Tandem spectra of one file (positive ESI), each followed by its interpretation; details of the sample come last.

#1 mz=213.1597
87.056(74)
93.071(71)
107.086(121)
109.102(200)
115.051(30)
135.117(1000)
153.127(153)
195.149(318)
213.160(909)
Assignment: Composition C11H21N2O2+; not identified further. Estimated probability 0.99. Elutes at 167 s.
Peaks:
- 87.056: C3H7N2O+
- 93.071: C7H9+
- 107.086: C8H11+
- 109.102: C8H13+
- 135.117: C10H15+ (loss of CH6N2O2)
- 153.127: C10H17O+ (loss of CH4N2O)
- 195.149: C11H19N2O+ (loss of H2O)
- 213.160: C11H21N2O2+ (precursor)

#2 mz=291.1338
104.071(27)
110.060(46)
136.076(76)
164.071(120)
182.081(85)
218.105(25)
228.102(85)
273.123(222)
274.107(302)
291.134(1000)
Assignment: Composition C15H19N2O4+; not identified further. Estimated probability 0.99. Elutes at 169 s.
Peaks:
- 104.071: C4H10NO2+
- 110.060: C6H8NO+
- 136.076: C8H10NO+
- 164.071: C9H10NO2+
- 182.081: C9H12NO3+
- 228.102: C14H14NO2+ (loss of CH5NO2)
- 273.123: C15H17N2O3+ (loss of H2O)
- 274.107: C15H16NO4+ (loss of NH3)
- 291.134: C15H19N2O4+ (precursor)

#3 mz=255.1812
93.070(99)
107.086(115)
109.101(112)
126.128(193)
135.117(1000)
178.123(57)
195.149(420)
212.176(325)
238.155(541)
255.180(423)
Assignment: C12H23N4O2+; most likely C12H22N4O2 as [M+H]+. No structure assigned. Estimated probability 0.89. Elutes at 170 s.
Peaks:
- 93.070: C7H9+
- 107.086: C8H11+
- 109.101: C8H13+
- 126.128: C8H16N+
- 135.117: C10H15+
- 178.123: C11H16NO+ (loss of CH7N3O)
- 195.149: C11H19N2O+ (loss of CH4N2O)
- 212.176: C11H22N3O+ (loss of HNCO)
- 238.155: C12H20N3O2+ (loss of NH3)
- 255.180: C12H23N4O2+ (precursor)
Candidates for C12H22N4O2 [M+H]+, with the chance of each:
- CC1(C)C2CCC1(C)C(NC(N)=O)C2NC(N)=O, p=0.28
- CC1NC(=O)NC1CCCCC1NC(=O)NC1C (in silico), p=0.04
- other, p=0.68

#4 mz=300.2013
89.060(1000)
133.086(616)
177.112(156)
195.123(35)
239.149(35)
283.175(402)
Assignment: [M+NH4]+ of C12H26O7: Hexaethylene glycol, OCCOCCOCCOCCOCCOCCO. Likely class: Organooxygen compounds. Estimated probability 0.95. Elutes at 172 s.
Peaks:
- 89.060: C4H9O2+
- 133.086: C6H13O3+
- 283.175: C12H27O7+ (loss of NH3)
Candidates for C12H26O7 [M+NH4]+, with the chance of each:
- Hexaethylene glycol, OCCOCCOCCOCCOCCOCCO, p=0.95
- other, p=0.05

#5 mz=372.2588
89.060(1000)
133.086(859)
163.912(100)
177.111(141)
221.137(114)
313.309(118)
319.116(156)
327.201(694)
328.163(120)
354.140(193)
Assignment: C16H38NO8+; most likely C16H34O8 as [M+NH4]+. No structure assigned. Estimated probability 0.92. Elutes at 173 s.
Peaks:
- 89.060: C4H9O2+
- 133.086: C6H13O3+
- 327.201: C14H31O8+ (loss of C2H7N)
Candidates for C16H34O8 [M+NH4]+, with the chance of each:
- CCOCCOCCOCCOCCOCCOCCOCCO, p=0.20
- other, p=0.80

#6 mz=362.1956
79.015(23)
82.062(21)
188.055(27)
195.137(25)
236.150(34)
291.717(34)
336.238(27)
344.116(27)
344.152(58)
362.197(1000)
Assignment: Not annotated. Elutes at 174 s.

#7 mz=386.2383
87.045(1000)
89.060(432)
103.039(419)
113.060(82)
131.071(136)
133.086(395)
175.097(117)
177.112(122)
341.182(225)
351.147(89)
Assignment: C16H36NO9+; most likely C16H32O9 as [M+NH4]+. No structure assigned. Estimated probability 0.95. Elutes at 176 s.
Peaks:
- 87.045: C4H7O2+
- 89.060: C4H9O2+
- 103.039: C4H7O3+
- 113.060: C6H9O2+
- 131.071: C6H11O3+
- 133.086: C6H13O3+
- 175.097: C8H15O4+
- 177.112: C8H17O4+
- 341.182: C14H29O9+ (loss of C2H7N)
Candidates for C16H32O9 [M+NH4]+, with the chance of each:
- CCOC(=O)COCCOCCOCCOCCOCCOCCO, p=0.15
- other, p=0.85

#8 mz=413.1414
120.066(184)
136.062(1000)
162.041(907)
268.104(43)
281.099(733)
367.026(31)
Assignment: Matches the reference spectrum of N6-Threonylcarbamoyladenosine. Formula C15H20N6O8, ion [M+H]+, structure CC(O)C(NC(=O)Nc1ncnc2c1ncn2C1OC(CO)C(O)C1O)C(=O)O. Elutes at 177 s.
Peaks:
- 120.066: C4H10NO3+
- 136.062: C5H6N5+ protonated adenine
- 281.099: C10H13N6O4+

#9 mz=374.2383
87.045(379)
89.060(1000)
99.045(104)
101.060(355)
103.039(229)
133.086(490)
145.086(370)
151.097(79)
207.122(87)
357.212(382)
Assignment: C15H36NO9+; most likely C15H32O9 as [M+NH4]+. No structure assigned. Estimated probability 0.98. Elutes at 180 s.
Peaks:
- 87.045: C4H7O2+
- 89.060: C4H9O2+
- 99.045: C5H7O2+
- 101.060: C5H9O2+
- 103.039: C4H7O3+
- 133.086: C6H13O3+
- 145.086: C7H13O3+
- 151.097: C6H15O4+
- 357.212: C15H33O9+ (loss of NH3)

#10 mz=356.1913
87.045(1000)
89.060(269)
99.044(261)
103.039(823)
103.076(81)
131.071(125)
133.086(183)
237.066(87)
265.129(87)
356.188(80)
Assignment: C14H30NO9+; most likely C14H26O9 as [M+NH4]+. No structure assigned. Estimated probability 0.95. Elutes at 183 s.
Peaks:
- 87.045: C4H7O2+
- 89.060: C4H9O2+
- 99.044: C5H7O2+
- 103.039: C4H7O3+
- 103.076: C5H11O2+
- 131.071: C6H11O3+
- 133.086: C6H13O3+
- 265.129: C11H21O7+ (loss of C3H9NO2)
Candidates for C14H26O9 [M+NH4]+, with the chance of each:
- CCOC(=O)COCCOCCOCCOCCOCC(=O)O, p=0.12
- COC(=O)CCOCCOCCOCCOCCOCC(=O)O, p=0.06
- other, p=0.82

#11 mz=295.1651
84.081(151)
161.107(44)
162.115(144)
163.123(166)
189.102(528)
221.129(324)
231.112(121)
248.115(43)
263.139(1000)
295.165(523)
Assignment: Ion formula probably C15H23N2O4+. Estimated probability 0.65. Elutes at 185 s.
Peaks:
- 84.081: C5H10N+
- 161.107: C10H13N2+
- 162.115: C10H14N2+•
- 163.123: C10H15N2+
- 189.102: C11H13N2O+
- 221.129: C12H17N2O2+ (loss of C3H6O2)
- 231.112: C13H15N2O2+ (loss of C2H8O2)
- 263.139: C14H19N2O3+ (loss of CH4O)
- 295.165: C15H23N2O4+ (precursor)

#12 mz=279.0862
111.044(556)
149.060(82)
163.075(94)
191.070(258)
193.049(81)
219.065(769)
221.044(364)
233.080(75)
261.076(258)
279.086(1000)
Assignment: Composition C14H15O6+; not identified further. Estimated probability 1.00. Elutes at 185 s.
Peaks:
- 111.044: C6H7O2+
- 149.060: C9H9O2+
- 163.075: C10H11O2+
- 191.070: C11H11O3+ (loss of C3H4O3)
- 193.049: C10H9O4+ (loss of C4H6O2)
- 219.065: C12H11O4+ (loss of C2H4O2)
- 221.044: C11H9O5+ (loss of C3H6O)
- 261.076: C14H13O5+ (loss of H2O)
- 279.086: C14H15O6+ (precursor)

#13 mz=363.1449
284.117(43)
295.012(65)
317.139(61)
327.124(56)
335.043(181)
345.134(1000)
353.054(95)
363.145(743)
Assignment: Unknown. Elutes at 186 s.

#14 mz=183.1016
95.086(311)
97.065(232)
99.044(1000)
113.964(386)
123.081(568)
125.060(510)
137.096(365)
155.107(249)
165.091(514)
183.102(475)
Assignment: Composition C10H15O3+; not identified further. Estimated probability 1.00. Elutes at 186 s.
Peaks:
- 95.086: C7H11+ (loss of C3H4O3)
- 97.065: C6H9O+ (loss of C4H6O2)
- 99.044: C5H7O2+ (loss of C5H8O)
- 123.081: C8H11O+ (loss of C2H4O2)
- 125.060: C7H9O2+ (loss of C3H6O)
- 137.096: C9H13O+ (loss of CH2O2)
- 155.107: C9H15O2+ (loss of CO)
- 165.091: C10H13O2+ (loss of H2O)
- 183.102: C10H15O3+ (precursor)

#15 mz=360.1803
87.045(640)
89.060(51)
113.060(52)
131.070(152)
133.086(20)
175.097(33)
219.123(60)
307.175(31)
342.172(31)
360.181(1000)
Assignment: Ion C20H26NO5+; neutral C20H25NO5, RDBE 9; structure open. Elutes at 187 s.
Peaks:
- 87.045: C4H7O2+
- 113.060: C6H9O2+
- 131.070: C6H11O3+
- 175.097: C8H15O4+
- 219.123: C10H19O5+
- 360.181: C20H26NO5+ (precursor)

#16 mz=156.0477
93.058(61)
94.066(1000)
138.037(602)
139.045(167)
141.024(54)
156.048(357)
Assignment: C7H10NOS+; most likely C7H9NOS as [M+H]+. No structure assigned. Estimated probability 0.86. Elutes at 187 s.
Peaks:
- 94.066: C6H8N+ (loss of CH2OS)
- 138.037: C7H8NS+ (loss of H2O)
- 139.045: C7H9NS+•
- 156.048: C7H10NOS+ (precursor)
Candidates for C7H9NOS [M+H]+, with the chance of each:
- N-(2-methylsulfanylphenyl)hydroxylamine, CSc1ccccc1NO, p=0.34
- 2-methylsulfinylaniline, CS(=O)c1ccccc1N, p=0.04
- other, p=0.62

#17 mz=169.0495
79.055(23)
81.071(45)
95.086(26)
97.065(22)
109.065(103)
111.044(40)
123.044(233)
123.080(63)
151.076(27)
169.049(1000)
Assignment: C8H9O4+; most likely C8H8O4 as [M+H]+. No structure assigned. Estimated probability 0.93. Elutes at 193 s.
Peaks:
- 79.055: C6H7+ (loss of C2H2O4)
- 81.071: C6H9+ (loss of C2O4)
- 97.065: C6H9O+ (loss of C2O3)
- 111.044: C6H7O2+ (loss of C2H2O2)
- 123.044: C7H7O2+ (loss of CH2O2)
- 169.049: C8H9O4+ (precursor)

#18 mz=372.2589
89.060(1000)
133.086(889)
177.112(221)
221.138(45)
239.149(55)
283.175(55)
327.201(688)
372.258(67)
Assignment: C16H38NO8+; most likely C16H34O8 as [M+NH4]+. No structure assigned. Likely class: Organooxygen compounds. Estimated probability 0.96. Elutes at 196 s.
Peaks:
- 89.060: C4H9O2+
- 133.086: C6H13O3+
- 177.112: C8H17O4+
- 239.149: C10H23O6+
- 283.175: C12H27O7+ (loss of C4H11NO)
- 327.201: C14H31O8+ (loss of C2H7N)
- 372.258: C16H38NO8+ (precursor)
Candidates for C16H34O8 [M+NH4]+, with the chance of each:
- CCOCCOCCOCCOCCOCCOCCOCCO, p=0.20
- other, p=0.80

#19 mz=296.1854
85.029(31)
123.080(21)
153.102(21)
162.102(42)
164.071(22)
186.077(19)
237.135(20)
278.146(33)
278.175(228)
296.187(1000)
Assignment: Composition C16H26NO4+; not identified further. Estimated probability 0.91. Elutes at 197 s.
Peaks:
- 85.029: C4H5O2+
- 123.080: C8H11O+
- 164.071: C9H10NO2+
- 186.077: C8H12NO4+
- 278.175: C16H24NO3+ (loss of H2O)
- 296.187: C16H26NO4+ (precursor)

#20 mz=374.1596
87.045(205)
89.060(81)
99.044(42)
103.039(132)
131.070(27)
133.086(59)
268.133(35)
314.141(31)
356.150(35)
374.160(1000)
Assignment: C20H24NO6+; most likely C20H23NO6 as [M+H]+. No structure assigned. Estimated probability 0.92. Elutes at 197 s.
Peaks:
- 87.045: C4H7O2+
- 89.060: C4H9O2+
- 99.044: C5H7O2+
- 103.039: C4H7O3+
- 131.070: C6H11O3+
- 133.086: C6H13O3+
- 268.133: C17H18NO2+
- 356.150: C20H22NO5+ (loss of H2O)
- 374.160: C20H24NO6+ (precursor)
Candidates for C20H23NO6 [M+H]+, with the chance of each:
- CCCCC1OC(CC(=O)O)Cc2cc3c(c(O)c21)C(=O)C=C(NC)C3=O, p=0.15
- other, p=0.85

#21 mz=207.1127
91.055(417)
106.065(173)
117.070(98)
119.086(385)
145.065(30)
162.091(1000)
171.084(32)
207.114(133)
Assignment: Level 2: Phenylethylmalonamide | C11H14N2O2 | [M+H]+ | CCC(C(N)=O)(C(N)=O)c1ccccc1. Elutes at 198 s.
Peaks:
- 91.055: C7H7+
- 106.065: C7H8N+
- 117.070: C9H9+ (loss of C2H6N2O2)
- 119.086: C9H11+ (loss of C2H4N2O2)
- 145.065: C10H9O+ (loss of CH6N2O)
- 162.091: C10H12NO+ (loss of CH3NO)
- 207.114: C11H15N2O2+ (precursor)

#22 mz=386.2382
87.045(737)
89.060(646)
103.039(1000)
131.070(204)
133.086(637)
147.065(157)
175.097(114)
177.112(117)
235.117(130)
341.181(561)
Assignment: C16H36NO9+; most likely C16H32O9 as [M+NH4]+. No structure assigned. Estimated probability 0.97. Elutes at 200 s.
Peaks:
- 87.045: C4H7O2+
- 89.060: C4H9O2+
- 103.039: C4H7O3+
- 131.070: C6H11O3+
- 133.086: C6H13O3+
- 147.065: C6H11O4+
- 175.097: C8H15O4+
- 177.112: C8H17O4+
- 341.181: C14H29O9+ (loss of C2H7N)
Candidates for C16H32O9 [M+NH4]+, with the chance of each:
- CCOC(=O)COCCOCCOCCOCCOCCOCCO, p=0.14
- other, p=0.86

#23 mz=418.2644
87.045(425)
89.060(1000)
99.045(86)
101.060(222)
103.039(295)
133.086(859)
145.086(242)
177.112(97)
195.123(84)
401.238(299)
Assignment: C17H40NO10+; most likely C17H36O10 as [M+NH4]+. No structure assigned. Estimated probability 0.99. Elutes at 200 s.
Peaks:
- 87.045: C4H7O2+
- 89.060: C4H9O2+
- 99.045: C5H7O2+
- 101.060: C5H9O2+
- 103.039: C4H7O3+
- 133.086: C6H13O3+
- 145.086: C7H13O3+
- 177.112: C8H17O4+
- 195.123: C8H19O5+
- 401.238: C17H37O10+ (loss of NH3)
Candidates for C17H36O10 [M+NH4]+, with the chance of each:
- OCCOCCOCCOCCOCCOCC(O)COCCOCCO (in silico), p=0.08
- OCCOCCOCCOCCOCC(O)COCCOCCOCCO (in silico), p=0.07
- other, p=0.85

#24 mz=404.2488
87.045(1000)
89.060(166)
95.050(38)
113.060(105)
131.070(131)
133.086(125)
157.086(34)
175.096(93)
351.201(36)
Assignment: Composition C16H38NO10+; not identified further. This ion alone may not settle the call. Estimated probability 0.94. Elutes at 202 s.
Peaks:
- 87.045: C4H7O2+
- 89.060: C4H9O2+
- 113.060: C6H9O2+
- 131.070: C6H11O3+
- 133.086: C6H13O3+
- 175.096: C8H15O4+

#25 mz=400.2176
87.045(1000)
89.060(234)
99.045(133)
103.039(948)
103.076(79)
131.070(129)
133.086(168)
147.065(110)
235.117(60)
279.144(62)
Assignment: Ion formula probably C16H34NO10+. Estimated probability 0.68. Elutes at 203 s.
Peaks:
- 87.045: C4H7O2+
- 89.060: C4H9O2+
- 99.045: C5H7O2+
- 103.039: C4H7O3+
- 103.076: C5H11O2+
- 131.070: C6H11O3+
- 133.086: C6H13O3+
- 147.065: C6H11O4+
- 235.117: C10H19O6+
- 279.144: C12H23O7+

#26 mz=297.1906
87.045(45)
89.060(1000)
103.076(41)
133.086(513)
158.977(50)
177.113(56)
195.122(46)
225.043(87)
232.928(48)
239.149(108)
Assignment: C13H29O7+; most likely C13H28O7 as [M+H]+. No structure assigned. Estimated probability 0.95. Elutes at 204 s.
Peaks:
- 87.045: C4H7O2+
- 89.060: C4H9O2+
- 103.076: C5H11O2+
- 133.086: C6H13O3+
- 177.113: C8H17O4+
- 195.122: C8H19O5+
- 239.149: C10H23O6+ (loss of C3H6O)

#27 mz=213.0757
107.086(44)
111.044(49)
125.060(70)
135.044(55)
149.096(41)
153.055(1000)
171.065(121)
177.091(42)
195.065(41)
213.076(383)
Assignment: C10H13O5+; most likely C10H12O5 as [M+H]+. No structure assigned. Estimated probability 0.94. Elutes at 206 s.
Peaks:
- 107.086: C8H11+
- 111.044: C6H7O2+
- 125.060: C7H9O2+ (loss of C3H4O3)
- 135.044: C8H7O2+ (loss of C2H6O3)
- 153.055: C8H9O3+ (loss of C2H4O2)
- 171.065: C8H11O4+ (loss of C2H2O)
- 195.065: C10H11O4+ (loss of H2O)
- 213.076: C10H13O5+ (precursor)
Candidates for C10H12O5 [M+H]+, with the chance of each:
- Asperlin, CC(=O)OC1C=CC(=O)OC1C1OC1C, p=0.24
- (5-oxo-4,10-dioxatricyclo[5.2.1.02,6]decan-8-yl) acetate, CC(=O)OC1CC2OC1C1C(=O)OCC21, p=0.04
- CC(=O)OC1CC2OC(=O)CC2C1C=O, p=0.03
- other, p=0.69

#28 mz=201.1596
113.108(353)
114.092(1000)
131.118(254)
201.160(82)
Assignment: C10H21N2O2+; most likely C10H20N2O2 as [M+H]+. No structure assigned. Estimated probability 0.98. Elutes at 209 s.
Peaks:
- 113.108: C6H13N2+ (loss of C4H8O2)
- 114.092: C6H12NO+ (loss of C4H9NO)
- 131.118: C6H15N2O+ (loss of C4H6O)
- 201.160: C10H21N2O2+ (precursor)

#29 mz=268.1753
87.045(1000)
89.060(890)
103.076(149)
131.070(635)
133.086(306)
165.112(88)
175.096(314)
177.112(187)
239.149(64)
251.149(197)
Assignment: C11H26NO6+; most likely C11H22O6 as [M+NH4]+. No structure assigned. Estimated probability 0.95. Elutes at 210 s.
Peaks:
- 87.045: C4H7O2+
- 89.060: C4H9O2+
- 103.076: C5H11O2+
- 131.070: C6H11O3+
- 133.086: C6H13O3+
- 165.112: C7H17O4+
- 175.096: C8H15O4+ (loss of C3H11NO2)
- 177.112: C8H17O4+ (loss of C3H9NO2)
- 239.149: C10H23O6+ (loss of CH3N)
- 251.149: C11H23O6+ (loss of NH3)
Candidates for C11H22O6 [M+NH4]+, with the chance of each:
- COCCOCCOCCOCCOCC=O, p=0.22
- methyl 3-[2-[2-(2-methoxyethoxy)ethoxy]ethoxy]propanoate, COCCOCCOCCOCCC(=O)OC, p=0.14
- other, p=0.64

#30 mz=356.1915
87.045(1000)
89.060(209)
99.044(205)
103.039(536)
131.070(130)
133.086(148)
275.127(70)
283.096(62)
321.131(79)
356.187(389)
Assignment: C14H30NO9+; most likely C14H26O9 as [M+NH4]+. No structure assigned. Estimated probability 0.92. Elutes at 212 s.
Peaks:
- 87.045: C4H7O2+
- 89.060: C4H9O2+
- 99.044: C5H7O2+
- 103.039: C4H7O3+
- 131.070: C6H11O3+
- 133.086: C6H13O3+
Candidates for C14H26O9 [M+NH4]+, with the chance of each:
- CCOC(=O)COCCOCCOCCOCCOCC(=O)O, p=0.12
- COC(=O)CCOCCOCCOCCOCCOCC(=O)O, p=0.06
- other, p=0.82

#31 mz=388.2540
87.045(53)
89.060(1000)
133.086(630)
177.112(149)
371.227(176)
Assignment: [M+NH4]+ of C16H34O9: Octaethylene glycol, OCCOCCOCCOCCOCCOCCOCCOCCO. Estimated probability 0.91. Elutes at 212 s.
Peaks:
- 87.045: C4H7O2+
- 89.060: C4H9O2+
- 133.086: C6H13O3+
- 177.112: C8H17O4+
- 371.227: C16H35O9+ (loss of NH3)
Candidates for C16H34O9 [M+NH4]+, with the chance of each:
- Octaethylene glycol, OCCOCCOCCOCCOCCOCCOCCOCCO, p=0.91
- other, p=0.09

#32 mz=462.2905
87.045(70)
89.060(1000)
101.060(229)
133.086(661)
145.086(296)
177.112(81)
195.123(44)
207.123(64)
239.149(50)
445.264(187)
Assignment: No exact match. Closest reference: undecaethylene glycol, OCCOCCOCCOCCOCCOCCOCCOCCOCCOCCOCCO ([M+NH4]+ 520.3328), shifted by -58.0419 (-C3H6O). Likely C19H40O11, observed as [M+NH4]+. Treat the relationship as a lead only. Elutes at 213 s.
Peaks:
- 87.045: C4H7O2+
- 89.060: C4H9O2+
- 133.086: C6H13O3+
- 177.112: C8H17O4+

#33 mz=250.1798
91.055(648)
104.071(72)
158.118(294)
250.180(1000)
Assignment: C15H24NO2+; most likely C15H24NO2 as [M]+. No structure assigned. Estimated probability 0.91. Elutes at 214 s.
Peaks:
- 91.055: C7H7+
- 104.071: C4H10NO2+
- 158.118: C8H16NO2+ (loss of C7H8)
- 250.180: C15H24NO2+ (precursor)
Candidates, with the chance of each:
- C[N+](C)(CCCCCC(=O)O)Cc1ccccc1 as [M]+ (in silico), p=0.21
- 8-(benzylamino)octanoic acid, O=C(O)CCCCCCCNCc1ccccc1 as [M+H]+, p=0.03
- other, p=0.76

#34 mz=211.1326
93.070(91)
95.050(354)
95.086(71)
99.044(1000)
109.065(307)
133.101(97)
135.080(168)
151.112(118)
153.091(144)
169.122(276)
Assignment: Composition C12H19O3+; not identified further. Estimated probability 1.00. Elutes at 214 s.
Peaks:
- 93.070: C7H9+
- 95.050: C6H7O+
- 95.086: C7H11+
- 99.044: C5H7O2+
- 109.065: C7H9O+
- 133.101: C10H13+ (loss of C2H6O3)
- 135.080: C9H11O+ (loss of C3H8O2)
- 151.112: C10H15O+ (loss of C2H4O2)
- 153.091: C9H13O2+ (loss of C3H6O)
- 169.122: C10H17O2+ (loss of C2H2O)

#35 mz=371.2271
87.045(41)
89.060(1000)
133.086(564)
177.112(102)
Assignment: Composition C16H35O9+; not identified further. Estimated probability 0.99. Elutes at 215 s.
Peaks:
- 87.045: C4H7O2+
- 89.060: C4H9O2+
- 133.086: C6H13O3+
- 177.112: C8H17O4+

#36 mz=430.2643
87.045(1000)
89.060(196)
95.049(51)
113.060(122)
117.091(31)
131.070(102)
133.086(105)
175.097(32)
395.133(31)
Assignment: C18H40NO10+; most likely C18H36O10 as [M+NH4]+. No structure assigned. Estimated probability 0.97. Elutes at 216 s.
Peaks:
- 87.045: C4H7O2+
- 89.060: C4H9O2+
- 95.049: C6H7O+
- 113.060: C6H9O2+
- 131.070: C6H11O3+
- 133.086: C6H13O3+
Candidates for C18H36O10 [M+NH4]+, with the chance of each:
- CC(=O)OCCOCCOCCOCCOCCOCCOCCOCCO (in silico), p=0.19
- OCCOCCOCCOC=COCCOCCOCCOCCOCCO, p=0.04
- other, p=0.77

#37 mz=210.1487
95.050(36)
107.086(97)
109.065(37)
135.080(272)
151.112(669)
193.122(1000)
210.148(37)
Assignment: Composition C12H20NO2+; not identified further. Estimated probability 0.99. Elutes at 220 s.
Peaks:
- 107.086: C8H11+
- 135.080: C9H11O+ (loss of C3H9NO)
- 151.112: C10H15O+ (loss of C2H5NO)
- 193.122: C12H17O2+ (loss of NH3)
- 210.148: C12H20NO2+ (precursor)

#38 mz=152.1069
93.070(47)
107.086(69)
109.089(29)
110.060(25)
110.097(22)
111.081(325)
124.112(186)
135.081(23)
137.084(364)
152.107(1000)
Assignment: Composition C9H14NO+; not identified further. Estimated probability 1.00. Elutes at 220 s.
Peaks:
- 93.070: C7H9+ (loss of C2H5NO)
- 107.086: C8H11+ (loss of CH3NO)
- 110.060: C6H8NO+ (loss of C3H6)
- 110.097: C7H12N+ (loss of C2H2O)
- 111.081: C7H11O+ (loss of C2H3N)
- 124.112: C8H14N+ (loss of CO)
- 135.081: C9H11O+ (loss of NH3)
- 137.084: C8H11NO+•
- 152.107: C9H14NO+ (precursor)

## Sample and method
Source given for the study: environmental samples
Instrument: Q Exactive
Preparation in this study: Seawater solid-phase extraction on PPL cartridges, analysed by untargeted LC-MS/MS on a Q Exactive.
Material: coastal sea water DOM
Extract: PPL solid-phase extraction
Data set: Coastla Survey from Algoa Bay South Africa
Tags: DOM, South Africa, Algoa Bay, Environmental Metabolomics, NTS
